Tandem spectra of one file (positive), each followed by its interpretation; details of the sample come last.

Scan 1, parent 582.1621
MAJOR [50-100%] at m/z 243.0649 [C14H11O4+]	485.1225 [C28H21O8+]	529.1124 [C29H21O10+].
MODERATE [10-50%] at m/z 167.0812	209.0441 [C10H9O5+]	219.0648 [C12H11O4+]	244.0683	271.0597 [C15H11O5+]	272.0663	273.0751 [C15H13O5+]	421.1210	486.1282	501.1165 [C28H21O9+]	530.1155.
MINOR [0-10%] at m/z 275.0560	455.1122 [C27H19O7+]	547.1249	563.1142.
Assignment: C29H28NO12+; most likely C29H24O12 as [M+NH4]+. No structure assigned. (p = 0.94). Retention time: 5.0 min.

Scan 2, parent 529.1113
MAJOR [50-100%] at m/z 485.1221 [C28H21O8+]	529.1122 [C29H21O10+ (precursor)].
MODERATE [10-50%] at m/z 243.0647 [C14H11O4+]	272.0673 [C15H12O5+•]	455.1118 [C27H19O7+]	483.1067 [C28H19O8+].
MINOR [0-10%] at m/z 201.0542 [C12H9O3+]	229.0491 [C13H9O4+]	230.0567	257.0440 [C14H9O5+]	258.0515 [C14H10O5+•]	259.0596 [C14H11O5+]	271.0596 [C15H11O5+]	323.0541 [C18H11O6+]	470.0984 [C27H18O8+•]	486.1225	501.1173 [C28H21O9+]	511.1020 [C29H19O9+].
Assignment: Composition C29H21O10+; not identified further. (p = 1.00) Possibly an in-source product of scan 1. Retention time: 5.1 min.

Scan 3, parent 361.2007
MAJOR [50-100%] at m/z 123.0439 [C7H7O2+]	343.1889 [C21H27O4+]	361.1995 [C21H29O5+ (precursor)].
MODERATE [10-50%] at m/z 95.0490 [C6H7O+]	107.0854 [C8H11+]	145.1010 [C11H13+]	147.1166 [C11H15+]	155.0701 [C8H11O3+]	187.1479 [C14H19+]	189.1636 [C14H21+]	203.1428 [C14H19O+]	221.1533 [C14H21O2+]	233.1532 [C15H21O2+]	253.1583 [C18H21O+]	271.1690 [C18H23O2+]	303.1946 [C19H27O3+]	325.1794 [C21H25O3+]	343.2265.
Assignment: Composition C21H29O5+; not identified further. (p = 1.00). Retention time: 5.1 min.

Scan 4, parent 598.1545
MAJOR [50-100%] at m/z 243.0649 [C14H11O4+]	271.0598 [C15H11O5+].
MODERATE [10-50%] at m/z 563.1172 [C29H23O12+].
MINOR [0-10%] at m/z 191.0701	193.0494	217.0491	218.0808	219.0649 [C12H11O4+]	231.0648	244.0683	247.0597	272.0642	273.0752	275.0556 [C14H11O6+]	293.0654 [C14H13O7+]	475.1013 [C26H19O9+]	564.1209.
Assignment: C29H28NO13+; most likely C29H24O13 as [M+NH4]+. No structure assigned. (p = 0.95). Retention time: 5.1 min.

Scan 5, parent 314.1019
MAJOR [50-100%] at m/z 296.0912 [C17H14NO4+].
MODERATE [10-50%] at m/z 314.1018 [C17H16NO5+ (precursor)].
MINOR [0-10%] at m/z 185.0832	297.0947.
Assignment: C17H16NO5+; most likely C17H15NO5 as [M+H]+. No structure assigned. (p = 0.83). Retention time: 5.1 min.

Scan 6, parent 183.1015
MAJOR [50-100%] at m/z 141.0544 [C7H9O3+]	183.1013 [C10H15O3+ (precursor)].
MODERATE [10-50%] at m/z 165.0908 [C10H13O2+].
MINOR [0-10%] at m/z 113.9636	123.0438 [C7H7O2+]	125.0595 [C7H9O2+]	139.0752 [C8H11O2+]	142.0580	167.0699.
Assignment: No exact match. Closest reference: 2-Methyl-5-(prop-1-en-2-yl)cyclohex-3-enone, C=C(C)C1C=CC(C)C(=O)C1 ([M+H]+ 151.1117), shifted by +31.9898 (+O2). Formula C10H14O3, [M+H]+. Most simply two more oxygens, position undetermined. The formula is firmer than the structure. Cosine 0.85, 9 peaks. Retention time: 5.0 min.

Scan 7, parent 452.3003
MAJOR [50-100%] at m/z 123.0438 [C7H7O2+]	311.1996	371.2209 [C23H31O4+]	389.2318 [C23H33O5+].
MODERATE [10-50%] at m/z 74.0963	81.0698 [C6H9+]	109.1010 [C8H13+]	121.1010 [C9H13+]	187.1481 [C14H19+]	189.1636 [C14H21+]	203.1063 [C13H15O2+]	243.1381 [C16H19O2+]	283.2050	293.1891	329.2106	390.2345	407.2423 [C23H35O6+]	434.2219.
Assignment: Composition C25H42NO6+; not identified further. (p = 0.98). Retention time: 5.0 min.

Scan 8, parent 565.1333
MAJOR [50-100%] at m/z 209.0442 [C10H9O5+]	485.1234 [C28H21O8+].
MODERATE [10-50%] at m/z 193.0493 [C10H9O4+]	243.0648 [C14H11O4+]	244.0684	271.0595 [C15H11O5+]	272.0656	273.0748 [C15H13O5+]	311.0906 [C18H15O5+]	443.1131 [C26H19O7+]	469.0912 [C27H17O8+]	471.1068 [C27H19O8+]	486.1280	487.1017 [C27H19O9+]	529.1133 [C29H21O10+]	531.0916 [C28H19O11+]	547.1249	549.1022 [C28H21O12+].
Assignment: C29H25O12+; most likely C29H24O12 as [M+H]+. No structure assigned. (p = 0.96). Retention time: 5.0 min.

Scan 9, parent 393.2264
MAJOR [50-100%] at m/z 139.0389 [C7H7O3+]	153.0544 [C8H9O3+]	343.1897 [C21H27O4+]	375.2162 [C22H31O5+]	393.2274 [C22H33O6+ (precursor)].
MODERATE [10-50%] at m/z 81.0698 [C6H9+]	95.0854 [C7H11+]	107.0854 [C8H11+]	109.1011 [C8H13+]	119.0854 [C9H11+]	123.0440 [C7H7O2+]	149.0232 [C8H5O3+]	221.1530 [C14H21O2+]	223.1686 [C14H23O2+]	297.1844 [C20H25O2+]	307.1687 [C21H23O2+]	325.1794 [C21H25O3+]	357.2055 [C22H29O4+].
Assignment: Composition C22H33O6+; not identified further. (p = 1.00). Retention time: 5.1 min.

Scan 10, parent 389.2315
MAJOR [50-100%] at m/z 123.0439 [C7H7O2+]	311.1999 [C21H27O2+].
MODERATE [10-50%] at m/z 109.1011 [C8H13+]	119.0854 [C9H11+]	121.1010 [C9H13+]	133.1010 [C10H13+]	145.1010 [C11H13+]	147.1166 [C11H15+]	187.1479 [C14H19+]	189.1635 [C14H21+]	205.1583 [C14H21O+]	225.1271 [C16H17O+]	243.1376 [C16H19O2+]	283.2052 [C20H27O+]	293.1894 [C21H25O+]	329.2103 [C21H29O3+]	371.2210 [C23H31O4+]	389.2325 [C23H33O5+ (precursor)].
Assignment: Composition C23H33O5+; not identified further. (p = 1.00). Retention time: 5.0 min.

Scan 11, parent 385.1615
MAJOR [50-100%] at m/z 205.0469 [C9H10NaO4+]	385.1600 [C20H26NaO6+ (precursor)].
MODERATE [10-50%] at m/z 203.1040 [C11H16NaO2+].
MINOR [0-10%] at m/z 95.0854	107.0854	135.1166	196.1333	206.0503	245.1510 [C14H22NaO2+]	297.1456 [C17H22NaO3+]	367.2621.
Assignment: C20H26NaO6+; most likely C20H26O6 as [M+Na]+. No structure assigned. (p = 0.97). Retention time: 5.0 min.

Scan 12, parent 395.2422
MAJOR [50-100%] at m/z 69.0699 [C5H9+]	81.0698 [C6H9+]	85.0283 [C4H5O2+]	95.0854 [C7H11+]	107.0854 [C8H11+]	109.1011 [C8H13+]	119.0853 [C9H11+]	121.1010 [C9H13+]	133.1010 [C10H13+]	139.0388 [C7H7O3+]	153.0544 [C8H9O3+]	285.0752	359.2213 [C22H31O4+]	377.2336	395.2409 [C22H35O6+ (precursor)].
MODERATE [10-50%] at m/z 93.0698 [C7H9+]	145.1010 [C11H13+]	187.1479 [C14H19+].
Assignment: C22H35O6+; most likely C22H34O6 as [M+H]+. No structure assigned. (p = 0.93). Retention time: 5.0 min.

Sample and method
Sample origin: Alternaria
Acquired on: Q Exactive
Time: 3 weeks
Method: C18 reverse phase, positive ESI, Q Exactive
Material: fungal culture extract
Extract: ethyl acetate
Dataset: Chemical and Genetic Fungal Diversity
Accession: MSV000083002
